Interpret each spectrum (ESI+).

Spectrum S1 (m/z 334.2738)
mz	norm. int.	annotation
334.2735	999	C21H36NO2+ (precursor)
91.0546	811	C7H7+
226.2167	261	C14H28NO+ (C7H8O lost)
242.2112	159	C14H28NO2+ (C7H8 lost)
85.0653	158	C5H9O+
197.1535	139	C12H21O2+ (C9H15N lost)
58.0658	105	C3H8N+
199.1693	98	C12H23O2+ (C9H13N lost)
57.0704	86	C4H9+
141.0906	75	C8H13O2+ (C13H23N lost)
81.0702	64	C6H9+
97.0650	60	C6H9O+
181.1582	58	C12H21O+ (C9H15NO lost)
95.0858	35	C7H11+
74.0969	26
179.1430	25
253.2499	21
224.2003	21
107.0847	20
108.9846	20
136.1110	19
78.8823	19
71.0495	19
55.0545	17
Call: The ion is C21H36NO2+. (p = 0.99). RT = 158 s

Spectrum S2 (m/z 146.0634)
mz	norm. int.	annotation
146.0631	999	C6H12NOS+ (precursor)
72.0813	874	C4H10N+ (C2H2OS lost)
118.0654	407
71.0497	358	C4H7O+ (C2H5NS lost)
100.0762	109	C5H10NO+ (CH2S lost)
90.9481	97
55.9351	85
55.0550	52	C4H7+ (C2H5NOS lost)
85.0704	32
67.9466	31
Call: The ion is C6H12NOS+. Possibly formed in the source. (p = 0.97). RT = 158 s

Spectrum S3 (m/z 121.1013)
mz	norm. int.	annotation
105.0701	999	C8H9+ (CH4 lost)
121.1012	958	C9H13+ (precursor)
93.0702	710	C7H9+ (C2H4 lost)
79.0548	420	C6H7+ (C3H6 lost)
91.0547	230	C7H7+ (C2H6 lost)
103.0544	199
95.0492	154
119.0852	124
116.9661	116
115.9701	81
106.0777	69
67.0546	56	C5H7+ (C4H6 lost)
53.0390	46	C4H5+ (C5H8 lost)
62.0208	34
Call: The ion is C9H13+. Class: Benzene and substituted derivatives. (p = 1.00). RT = 161 s

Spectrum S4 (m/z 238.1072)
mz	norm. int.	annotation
188.0703	999	C11H10NO2+ (CH6O2 lost)
146.0599	729	C9H8NO+ (C3H8O3 lost)
118.0653	364	C8H8N+ (C4H8O4 lost)
160.0756	295	C10H10NO+ (C2H6O3 lost)
144.0441	231	C9H6NO+ (C3H10O3 lost)
145.0519	211	C9H7NO+•
158.0599	193	C10H8NO+ (C2H8O3 lost)
132.0805	113	C9H10N+ (C3H6O4 lost)
117.0576	92
176.0700	76	C10H10NO2+ (C2H6O2 lost)
178.0857	73	C10H12NO2+ (C2H4O2 lost)
206.0824	65	C11H12NO3+ (CH4O lost)
181.2131	60
Call: Likely formula C12H15NO4 ([M+H]+, ion C12H16NO4+). (p = 0.91). RT = 161 s

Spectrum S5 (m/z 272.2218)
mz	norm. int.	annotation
254.2111	999	C15H28NO2+ (H2O lost)
272.2218	819	C15H30NO3+ (precursor)
236.2007	501	C15H26NO+ (2 H2O lost)
95.0858	214	C7H11+ (C8H19NO3 lost)
81.0703	182	C6H9+ (C9H21NO3 lost)
71.0497	174	C4H7O+
85.0653	138	C5H9O+ (C10H21NO2 lost)
109.1014	120	C8H13+ (C7H17NO3 lost)
135.1165	108	C10H15+ (C5H15NO3 lost)
69.0704	105	C5H9+
57.0705	100	C4H9+
67.0548	96	C5H7+
121.1013	94	C9H13+ (C6H17NO3 lost)
98.0966	83	C6H12N+ (C9H18O3 lost)
93.0699	76	C7H9+ (C8H21NO3 lost)
97.0650	70	C6H9O+ (C9H21NO2 lost)
237.1847	68	C15H25O2+ (H2O + NH3 lost)
79.0545	63	C6H7+ (C9H23NO3 lost)
83.0494	62	C5H7O+ (C10H23NO2 lost)
123.1168	61	C9H15+ (C6H15NO3 lost)
99.0805	54	C6H11O+ (C9H19NO2 lost)
107.0857	50	C8H11+ (C7H19NO3 lost)
83.0860	48	C6H11+ (C9H19NO3 lost)
198.1487	45	C11H20NO2+ (C4H10O lost)
55.0548	39
127.0750	39
111.0806	38
152.1429	37
Call: Likely formula C15H29NO3 ([M+H]+, ion C15H30NO3+). (p = 0.89). RT = 161 s.
Chance of each structure for C15H29NO3 [M+H]+: 15-amino-15-oxopentadecanoic acid, NC(=O)CCCCCCCCCCCCCC(=O)O (in silico): 0.16; none of these: 0.84

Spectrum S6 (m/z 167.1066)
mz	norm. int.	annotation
121.1012	999	C9H13+ (CH2O2 lost)
107.0857	890	C8H11+ (C2H4O2 lost)
93.0702	284	C7H9+ (C3H6O2 lost)
79.0547	194	C6H7+ (C4H8O2 lost)
149.0959	188	C10H13O+ (H2O lost)
81.0703	158	C6H9+ (C4H6O2 lost)
139.1113	145	C9H15O+ (CO lost)
121.0648	140	C8H9O+ (C2H6O lost)
105.0703	127	C8H9+ (C2H6O2 lost)
109.0649	120	C7H9O+ (C3H6O lost)
167.1056	116	C10H15O2+ (precursor)
123.1171	82	C9H15+ (CO2 lost)
69.0704	80	C5H9+ (C5H6O2 lost)
125.0963	78	C8H13O+ (C2H2O lost)
91.0544	73	C7H7+ (C3H8O2 lost)
95.0860	66	C7H11+ (C3H4O2 lost)
83.0496	62	C5H7O+ (C5H8O lost)
97.0649	50	C6H9O+ (C4H6O lost)
139.1228	47
125.0592	46	C7H9O2+ (C3H6 lost)
123.0804	40
131.0850	34
55.0548	31
83.0859	28
149.1320	26
119.0601	26
67.0547	25
133.0750	22
Call: The ion is C10H15O2+. (p = 1.00). RT = 162 s

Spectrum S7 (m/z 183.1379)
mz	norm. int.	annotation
81.0703	999	C6H9+ (C5H10O2 lost)
155.1428	749	C10H19O+ (CO lost)
95.0858	685	C7H11+ (C4H8O2 lost)
67.0548	373	C5H7+ (C6H12O2 lost)
71.0497	353	C4H7O+ (C7H12O lost)
79.0547	298	C6H7+ (C5H12O2 lost)
137.1323	287	C10H17+ (CH2O2 lost)
85.1016	248	C6H13+ (C5H6O2 lost)
59.0498	203	C3H7O+ (C8H12O lost)
113.0962	181	C7H13O+ (C4H6O lost)
69.0704	165	C5H9+ (C6H10O2 lost)
97.0652	143	C6H9O+ (C5H10O lost)
57.0705	99	C4H9+ (C7H10O2 lost)
147.1165	99	C11H15+ (2 H2O lost)
165.1272	83	C11H17O+ (H2O lost)
109.1015	59	C8H13+ (C3H6O2 lost)
125.0604	56	C7H9O2+ (C4H10 lost)
107.0494	54
119.0855	48	C9H11+ (C2H8O2 lost)
183.1376	42	C11H19O2+ (precursor)
123.1168	42	C9H15+ (C2H4O2 lost)
74.0968	42
55.0548	40
95.0492	34
107.0853	34
83.0494	34
91.0543	34
105.0699	33
Call: The ion is C11H19O2+. (p = 1.00). RT = 162 s

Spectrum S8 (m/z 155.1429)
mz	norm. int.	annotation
155.1428	999	C10H19O+ (precursor)
71.0497	908	C4H7O+ (C6H12 lost)
85.1016	761	C6H13+ (C4H6O lost)
95.0858	505	C7H11+ (C3H8O lost)
81.0703	372	C6H9+ (C4H10O lost)
113.0962	372	C7H13O+ (C3H6 lost)
137.0231	308
57.0705	280	C4H9+ (C6H10O lost)
67.0548	221	C5H7+ (C5H12O lost)
69.0704	152	C5H9+ (C5H10O lost)
109.1013	126	C8H13+ (C2H6O lost)
85.0652	95	C5H9O+ (C5H10 lost)
55.0548	80	C4H7+ (C6H12O lost)
72.9375	79
131.9744	49
113.9640	49
127.1121	44	C8H15O+ (C2H4 lost)
83.0857	43	C6H11+ (C4H8O lost)
71.0859	36
57.0339	31
53.0028	29
55.9350	28
146.9602	27
90.9481	26
51.9406	24
99.0810	23
149.9612	22
93.0701	22
Call: The ion is C10H19O+. Possibly formed in the source. (p = 1.00) Possibly an in-source product of S7. RT = 163 s

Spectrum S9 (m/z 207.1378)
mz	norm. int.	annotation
83.0496	999	C5H7O+ (C8H12O lost)
123.0805	743	C8H11O+ (C5H8O lost)
207.1380	464	C13H19O2+ (precursor)
105.0700	423	C8H9+ (C5H10O2 lost)
147.1167	404	C11H15+ (C2H4O2 lost)
55.0549	292	C4H7+ (C9H12O2 lost)
189.1275	291	C13H17O+ (H2O lost)
151.0755	219	C9H11O2+ (C4H8 lost)
109.0651	208	C7H9O+ (C6H10O lost)
133.1010	187	C10H13+ (C3H6O2 lost)
119.0859	182	C9H11+ (C4H8O2 lost)
81.0703	180	C6H9+ (C7H10O2 lost)
161.1320	172	C12H17+ (CH2O2 lost)
179.0593	166
171.1167	151	C13H15+ (2 H2O lost)
107.0857	141	C8H11+ (C5H8O2 lost)
165.1273	141	C11H17O+ (C2H2O lost)
95.0860	124	C7H11+ (C6H8O2 lost)
93.0703	115	C7H9+ (C6H10O2 lost)
151.1115	113	C10H15O+ (C3H4O lost)
79.0546	110	C6H7+ (C7H12O2 lost)
57.0341	101	C3H5O+ (C10H14O lost)
91.0546	97	C7H7+ (C6H12O2 lost)
143.0856	80	C11H11+ (C2H8O2 lost)
67.0548	73	C5H7+ (C8H12O2 lost)
131.0853	72	C10H11+ (C3H8O2 lost)
97.0650	72	C6H9O+ (C7H10O lost)
109.1013	70	C8H13+ (C5H6O2 lost)
Call: The ion is C13H19O2+. (p = 1.00). RT = 163 s

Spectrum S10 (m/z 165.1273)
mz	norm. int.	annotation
81.0703	999	C6H9+ (C5H8O lost)
165.1272	828	C11H17O+ (precursor)
147.1167	750	C11H15+ (H2O lost)
95.0859	708	C7H11+ (C4H6O lost)
67.0548	396	C5H7+ (C6H10O lost)
105.0701	353	C8H9+ (C3H8O lost)
121.1012	353	C9H13+ (C2H4O lost)
119.0856	284	C9H11+ (C2H6O lost)
93.0703	233	C7H9+ (C4H8O lost)
69.0705	218	C5H9+ (C6H8O lost)
107.0857	213	C8H11+ (C3H6O lost)
91.0546	206	C7H7+ (C4H10O lost)
79.0547	177	C6H7+ (C5H10O lost)
137.1324	110	C10H17+ (CO lost)
109.0651	93	C7H9O+ (C4H8 lost)
123.1166	90	C9H15+ (C2H2O lost)
55.0548	71	C4H7+ (C7H10O lost)
123.0804	70	C8H11O+ (C3H6 lost)
83.0496	67	C5H7O+ (C6H10 lost)
97.0653	63	C6H9O+ (C5H8 lost)
69.0341	61	C4H5O+ (C7H12 lost)
109.1011	52	C8H13+ (C3H4O lost)
57.0340	49	C3H5O+ (C8H12 lost)
137.0958	48	C9H13O+ (C2H4 lost)
141.9782	40
95.0493	30
118.9630	28
106.0732	22
Call: The ion is C11H17O+. (p = 1.00). RT = 163 s

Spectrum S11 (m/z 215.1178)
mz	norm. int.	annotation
197.1072	999	C13H13N2+ (H2O lost)
195.0911	219
215.1174	121	C13H15N2O+ (precursor)
74.0970	105
187.1229	47	C12H15N2+ (CO lost)
83.0856	40
182.0839	34
180.0807	32
115.0546	31
97.1017	28
123.1168	27
69.0705	25
81.0701	24
95.0860	23
55.0549	22
90.9484	22
147.1166	21
165.1271	20
Call: Likely formula C13H14N2O ([M+H]+, ion C13H15N2O+). (p = 0.99). RT = 164 s.
Chance of each structure for C13H14N2O [M+H]+: Velnacrine, Nc1c2c(nc3ccccc13)CCCC2O: 0.10; Hydroxytacrine, Nc1c2c(nc3ccccc13)C(O)CCC2: 0.09; Fenyramidol, OC(CNc1ccccn1)c1ccccc1: 0.03; none of these: 0.78

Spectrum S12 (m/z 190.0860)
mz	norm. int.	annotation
158.0599	999	C10H8NO+ (CH4O lost)
190.0860	427	C11H12NO2+ (precursor)
130.0651	298	C9H8N+ (C2H4O2 lost)
112.0394	194	C5H6NO2+ (C6H6 lost)
103.0545	108	C8H7+ (C3H5NO2 lost)
80.0136	100	C4H2NO+ (C7H10O lost)
88.0398	54	C3H6NO2+ (C8H6 lost)
121.0648	44	C8H9O+ (C3H3NO lost)
172.0751	43	C11H10NO+ (H2O lost)
169.0522	42
144.0808	29
Call: Likely formula C11H11NO2 ([M+H]+, ion C11H12NO2+). (p = 0.86). RT = 164 s.
Chance of each structure for C11H11NO2 [M+H]+: methyl 2-cyano-3-phenylpropanoate, COC(=O)C(C#N)Cc1ccccc1: 0.13; none of these: 0.87

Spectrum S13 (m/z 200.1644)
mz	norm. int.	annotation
137.1324	999	C10H17+ (CH5NO2 lost)
81.0703	813	C6H9+ (C5H13NO2 lost)
95.0859	512	C7H11+ (C4H11NO2 lost)
69.0705	347	C5H9+ (C6H13NO2 lost)
109.1014	329	C8H13+ (C3H9NO2 lost)
147.1166	326	C11H15+ (2 H2O + NH3 lost)
57.0705	312	C4H9+ (C7H13NO2 lost)
165.1273	185	C11H17O+ (H2O + NH3 lost)
67.0548	135	C5H7+ (C6H15NO2 lost)
123.1168	106	C9H15+ (C2H7NO2 lost)
74.0969	101
105.0699	61	C8H9+ (C3H13NO2 lost)
85.0651	61	C5H9O+ (C6H13NO lost)
107.0858	48	C8H11+ (C3H11NO2 lost)
75.1002	46
121.1012	41	C9H13+ (C2H9NO2 lost)
194.9437	38
200.1642	33	C11H22NO2+ (precursor)
127.0752	33
91.0544	32
155.1429	31
100.0757	28
123.0808	25
183.1384	24
55.0551	22
83.0862	22
93.0702	21
Call: Likely formula C11H18O2 ([M+NH4]+, ion C11H22NO2+). (p = 0.93). RT = 164 s

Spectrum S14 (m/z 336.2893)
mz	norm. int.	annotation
336.2888	999	C21H38NO2+ (precursor)
91.0546	743	C7H7+
71.0497	663	C4H7O+
109.1015	399	C8H13+
136.1120	378	C9H14N+
95.0858	345	C7H11+
81.0703	258	C6H9+
183.1739	172	C12H23O+ (C9H15NO lost)
83.0859	142	C6H11+
67.0547	135	C5H7+
123.1162	120	C9H15+
97.1011	107	C7H13+
58.0657	106	C3H8N+
181.1589	88	C12H21O+ (C9H17NO lost)
55.0548	85	C4H7+
97.0649	81	C6H9O+
74.0968	72	C4H12N+
69.0707	71	C5H9+
85.0650	59	C5H9O+
159.0658	55
225.7632	53
Call: The ion is C21H38NO2+. (p = 0.99). RT = 166 s

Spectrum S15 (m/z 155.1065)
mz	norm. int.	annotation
127.1117	999	C8H15O+ (CO lost)
71.0497	869	C4H7O+ (C5H8O lost)
57.0705	822	C4H9+ (C5H6O2 lost)
85.0652	663	C5H9O+ (C4H6O lost)
95.0858	527	C7H11+ (C2H4O2 lost)
67.0547	322	C5H7+ (C4H8O2 lost)
85.1018	261	C6H13+ (C3H2O2 lost)
109.1011	260	C8H13+ (CH2O2 lost)
81.0704	256	C6H9+ (C3H6O2 lost)
137.0230	184
113.0966	164	C7H13O+ (C2H2O lost)
155.1062	157	C9H15O2+ (precursor)
72.9375	149
131.9743	129
137.0957	113	C9H13O+ (H2O lost)
55.0548	106	C4H7+ (C5H8O2 lost)
113.9637	102
69.0703	94	C5H9+ (C4H6O2 lost)
55.9350	86
146.9613	70
57.0340	53	C3H5O+ (C6H10O lost)
69.0339	46	C4H5O+ (C5H10O lost)
119.0856	46	C9H11+ (2 H2O lost)
90.9479	43
93.0698	41	C7H9+ (C2H6O2 lost)
99.0446	36
83.0861	35
56.9654	34
Call: The ion is C9H15O2+. (p = 1.00). RT = 166 s

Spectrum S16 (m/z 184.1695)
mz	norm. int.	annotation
83.0860	999	C6H11+ (C5H11NO lost)
69.0704	979	C5H9+ (C6H13NO lost)
149.1324	906	C11H17+ (H2O + NH3 lost)
184.1694	616	C11H22NO+ (precursor)
167.1429	589	C11H19O+ (NH3 lost)
114.0915	394	C6H12NO+ (C5H10 lost)
100.0760	356	C5H10NO+ (C6H12 lost)
111.0805	342	C7H11O+ (C4H11N lost)
97.0651	320	C6H9O+ (C5H13N lost)
57.0705	305	C4H9+ (C7H13NO lost)
107.0856	276	C8H11+ (C3H11NO lost)
93.0702	262	C7H9+ (C4H13NO lost)
81.0703	261	C6H9+ (C5H13NO lost)
95.0858	246	C7H11+ (C4H11NO lost)
55.0549	225	C4H7+ (C7H15NO lost)
128.1069	220	C7H14NO+ (C4H8 lost)
109.1013	190	C8H13+ (C3H9NO lost)
86.0604	183	C4H8NO+ (C7H14 lost)
121.1013	176	C9H13+ (C2H9NO lost)
71.0860	157	C5H11+ (C6H11NO lost)
125.1325	130	C9H17+ (C2H5NO lost)
97.1015	126	C7H13+ (C4H9NO lost)
125.0962	120	C8H13O+ (C3H9N lost)
67.0547	117	C5H7+ (C6H15NO lost)
71.0497	85	C4H7O+ (C7H15N lost)
57.0341	79	C3H5O+ (C8H17N lost)
72.0815	78	C4H10N+ (C7H12O lost)
142.1588	76	C9H20N+ (C2H2O lost)
Call: The ion is C11H22NO+. (p = 0.99). RT = 167 s

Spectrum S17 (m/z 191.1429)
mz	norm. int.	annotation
121.1012	999	C9H13+ (C4H6O lost)
107.0858	947	C8H11+ (C5H8O lost)
93.0703	867	C7H9+ (C6H10O lost)
135.1167	759	C10H15+ (C3H4O lost)
131.0855	689	C10H11+ (C3H8O lost)
145.1008	552	C11H13+ (C2H6O lost)
105.0701	511	C8H9+ (C5H10O lost)
149.1323	500	C11H17+ (C2H2O lost)
143.0857	488	C11H11+ (C2H8O lost)
119.0855	473	C9H11+ (C4H8O lost)
158.1090	448	C12H14+•
91.0544	439	C7H7+ (C6H12O lost)
81.0703	417	C6H9+ (C7H10O lost)
173.1330	417	C13H17+ (H2O lost)
167.9768	405
79.0546	395	C6H7+ (C7H12O lost)
95.0859	392	C7H11+ (C6H8O lost)
191.1431	387	C13H19O+ (precursor)
109.1014	353	C8H13+ (C5H6O lost)
147.1168	267	C11H15+ (C2H4O lost)
67.0549	262	C5H7+ (C8H12O lost)
117.0700	253	C9H9+ (C4H10O lost)
69.0703	249	C5H9+ (C8H10O lost)
139.9817	217
55.0548	210	C4H7+ (C9H12O lost)
135.0801	204	C9H11O+ (C4H8 lost)
129.0698	191	C10H9+ (C3H10O lost)
57.0704	190	C4H9+ (C9H10O lost)
Call: The ion is C13H19O+. (p = 1.00). RT = 167 s

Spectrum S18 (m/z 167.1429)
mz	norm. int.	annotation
107.0857	999	C8H11+ (C3H8O lost)
121.1013	983	C9H13+ (C2H6O lost)
167.1428	934	C11H19O+ (precursor)
149.1323	848	C11H17+ (H2O lost)
69.0704	805	C5H9+ (C6H10O lost)
93.0701	607	C7H9+ (C4H10O lost)
83.0859	546	C6H11+ (C5H8O lost)
81.0703	536	C6H9+ (C5H10O lost)
95.0858	498	C7H11+ (C4H8O lost)
55.0548	342	C4H7+ (C7H12O lost)
149.0958	335
97.0651	322	C6H9O+ (C5H10 lost)
109.1015	266	C8H13+ (C3H6O lost)
79.0549	265	C6H7+ (C5H12O lost)
123.1166	250	C9H15+ (C2H4O lost)
57.0340	239	C3H5O+ (C8H14 lost)
111.0804	205	C7H11O+ (C4H8 lost)
139.1229	175
83.0495	171	C5H7O+ (C6H12 lost)
67.0547	170	C5H7+ (C6H12O lost)
105.0697	154	C8H9+ (C3H10O lost)
139.1115	150	C9H15O+ (C2H4 lost)
109.0649	148
121.0651	128
57.0705	119	C4H9+ (C7H10O lost)
97.1013	110	C7H13+ (C4H6O lost)
152.0105	105
111.0442	95
Call: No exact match. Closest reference: 12-Hydroxy lauric acid, O=C(O)CCCCCCCCCCCO ([M+H-2H2O]+ 181.1587), shifted by -14.0157 (-CH2). Ion formula C11H19O+. The scaffold is a hypothesis. May be an in-source fragment of S16. RT = 167 s

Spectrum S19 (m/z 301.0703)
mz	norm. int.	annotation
301.0705	999	C16H13O6+ (precursor)
286.0469	500	C15H10O6+•
121.0282	192	C7H5O2+ (C9H8O4 lost)
179.0338	145	C9H7O4+ (C7H6O2 lost)
283.0594	101
241.0497	99	C14H9O4+ (C2H4O2 lost)
197.0442	96	C9H9O5+ (C7H4O lost)
167.0336	93	C8H7O4+ (C8H6O2 lost)
137.0237	92	C7H5O3+ (C9H8O3 lost)
269.0430	59
255.1125	52
245.0788	51
255.0654	44	C15H11O4+ (CH2O2 lost)
227.0681	41
213.0540	39
273.0751	39
150.0304	38
272.0666	36
296.7267	34
180.8882	32
216.9295	32
Call: The ion is C16H13O6+. (p = 1.00). RT = 168 s

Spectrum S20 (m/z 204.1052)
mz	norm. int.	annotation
120.0479	999	C4H10NOS+ (C5H8O lost)
103.0214	357	C4H7OS+ (C5H11NO lost)
57.0705	319	C4H9+ (C5H9NO2S lost)
78.0377	288	C2H8NS+ (C7H10O2 lost)
85.0650	175	C5H9O+ (C4H9NOS lost)
60.0449	106	C2H6NO+ (C7H12OS lost)
86.0603	90	C4H8NO+ (C5H10OS lost)
61.0112	77	C2H5S+ (C7H13NO2 lost)
57.0734	40
189.1140	36
103.8790	27
84.9501	26
168.7912	25
Call: Likely formula C9H17NO2S ([M+H]+, ion C9H18NO2S+). (p = 0.92). RT = 172 s.
Chance of each structure for C9H17NO2S [M+H]+: CC(=O)CC(C)SCCNC(C)=O (in silico): 0.07; S-(2-acetamidoethyl) pentanethioate, CCCCC(=O)SCCNC(C)=O (in silico): 0.05; none of these: 0.88

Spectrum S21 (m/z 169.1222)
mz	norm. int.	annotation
141.1272	999	C9H17O+ (CO lost)
71.0861	545	C5H11+ (C5H6O2 lost)
71.0497	402	C4H7O+ (C6H10O lost)
99.0807	383	C6H11O+ (C4H6O lost)
81.0703	184	C6H9+ (C4H8O2 lost)
154.0623	75
67.0548	73	C5H7+ (C5H10O2 lost)
123.1170	29
95.0856	28
85.0652	26
55.0548	23
69.0704	22
109.1014	21
Call: The ion is C10H17O2+. (p = 1.00). RT = 177 s

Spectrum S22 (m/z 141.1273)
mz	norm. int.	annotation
71.0861	999	C5H11+ (C4H6O lost)
71.0497	589	C4H7O+ (C5H10 lost)
141.1273	482	C9H17O+ (precursor)
99.0807	409	C6H11O+ (C3H6 lost)
81.0703	206	C6H9+ (C3H8O lost)
67.0548	81	C5H7+ (C4H10O lost)
95.0859	45	C7H11+ (C2H6O lost)
55.0548	42	C4H7+ (C5H10O lost)
57.0704	33
53.0027	23
Call: The ion is C9H17O+. Possibly formed in the source. (p = 1.00). RT = 177 s

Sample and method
Species: Streptomyces sp.
MS platform: Q Exactive HF
Title: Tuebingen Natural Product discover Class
Keywords: Natural compounds, Streptomyces
